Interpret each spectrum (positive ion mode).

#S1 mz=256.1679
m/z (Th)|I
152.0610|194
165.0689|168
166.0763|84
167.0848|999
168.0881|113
Ion formula C17H22NO+; adduct and structure open. It comes off at 242 s.
Peaks:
- 152.0610: C12H8+•
- 167.0848: C13H11+ loss of C4H11NO

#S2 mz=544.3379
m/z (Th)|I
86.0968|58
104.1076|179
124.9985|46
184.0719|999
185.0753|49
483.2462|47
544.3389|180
[M+H]+ of LPC 20:4, C28H50NO7P (rule-based lipid annotation). Double-bond position and branching are not determined. It comes off at 365 s.
Peaks:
- 86.0968: C5H12N+
- 104.1076: C5H14NO+
- 124.9985: C2H6O4P+
- 184.0719: C5H15NO4P+
- 544.3389: precursor

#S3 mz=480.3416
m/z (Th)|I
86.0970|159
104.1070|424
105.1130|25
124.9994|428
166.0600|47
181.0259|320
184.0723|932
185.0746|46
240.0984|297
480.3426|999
Ion formula C24H51NO6P+; adduct and structure open. It comes off at 379 s.
Peaks:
- 86.0970: C5H12N+
- 104.1070: C5H14NO+
- 124.9994: C2H6O4P+
- 181.0259: C5H10O5P+
- 184.0723: C5H15NO4P+
- 240.0984: C8H19NO5P+
- 480.3426: precursor

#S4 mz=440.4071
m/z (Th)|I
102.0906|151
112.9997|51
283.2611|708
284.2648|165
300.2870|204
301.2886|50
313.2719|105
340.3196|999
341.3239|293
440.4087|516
Likely formula C27H53NO3 ([M+H]+, ion C27H54NO3+). It comes off at 405 s.
Peaks:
- 102.0906: C5H12NO+
- 283.2611: C18H35O2+
- 300.2870: C18H38NO2+
- 313.2719: C19H37O3+
- 340.3196: C21H42NO2+
- 440.4087: precursor
Candidates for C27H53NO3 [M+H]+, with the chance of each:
- CCCCCCCCCCCCCCCC(=O)OCCN1C(C)(C)CC(O)CC1(C)C (in silico) (0.20)
- other (0.80)

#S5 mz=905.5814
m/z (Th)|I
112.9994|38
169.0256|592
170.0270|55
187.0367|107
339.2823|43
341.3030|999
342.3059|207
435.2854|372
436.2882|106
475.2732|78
Ion formula C44H91O14P2+; adduct and structure open. It comes off at 439 s.
Peaks:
- 169.0256: C4H10O5P+
- 187.0367: C4H12O6P+
- 341.3030: C21H41O3+

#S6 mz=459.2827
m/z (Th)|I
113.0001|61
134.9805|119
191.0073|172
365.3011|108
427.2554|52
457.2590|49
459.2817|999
Likely formula C22H45O6P ([M+Na]+, ion C22H45NaO6P+). It comes off at 461 s.
Peaks:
- 134.9805: CH5NaO4P+
- 191.0073: C4H9NaO5P+
- 365.3011: C21H42NaO3+ loss of CH3O3P
- 427.2554: C21H41NaO5P+ loss of CH4O
- 459.2817: precursor
Candidates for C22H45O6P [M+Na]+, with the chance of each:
- CCCCCCCCCCCCCCCCCC1OCC(COP(=O)(O)OC)O1 (in silico) (0.19)
- other (0.81)

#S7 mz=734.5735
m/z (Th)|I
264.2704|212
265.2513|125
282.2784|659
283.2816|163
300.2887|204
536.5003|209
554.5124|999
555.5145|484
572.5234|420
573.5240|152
Likely formula C40H79NO10 ([M+H]+, ion C40H80NO10+). It comes off at 505 s.
Peaks:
- 265.2513: C18H33O+
- 282.2784: C18H36NO+
- 300.2887: C18H38NO2+
- 536.5003: C34H66NO3+
- 554.5124: C34H68NO4+
- 572.5234: C34H70NO5+

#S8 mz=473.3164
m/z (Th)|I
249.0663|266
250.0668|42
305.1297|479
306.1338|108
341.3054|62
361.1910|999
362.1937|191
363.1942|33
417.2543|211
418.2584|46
Likely formula C29H45O3P ([M+H]+, ion C29H46O3P+). Likely class: Benzene and substituted derivatives. It comes off at 525 s.
Peaks:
- 249.0663: C13H14O3P+
- 305.1297: C17H22O3P+
- 361.1910: C21H30O3P+
- 417.2543: C25H38O3P+ loss of C4H8
Candidates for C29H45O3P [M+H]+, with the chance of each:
- CC(C)(C)c1ccc(OP(C)(=O)Oc2ccc(C(C)(C)C)cc2C(C)(C)C)c(C(C)(C)C)c1 (0.25)
- bis(2,4-ditert-butylphenyl) methyl phosphite, COP(Oc1ccc(C(C)(C)C)cc1C(C)(C)C)Oc1ccc(C(C)(C)C)cc1C(C)(C)C (0.14)
- Cc1cc(C(C)(C)C)c(OP(O)Oc2ccc(C(C)(C)C)cc2C(C)(C)C)c(C(C)(C)C)c1 (0.11)
- other (0.50)

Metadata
Source: Homo sapiens
Acquired on: impact
This injection: material: intestinal biopsy; clinical group: inflammatory bowel disease
Keywords: IBD, Biopsy, GNPS, metabolomics
Accession: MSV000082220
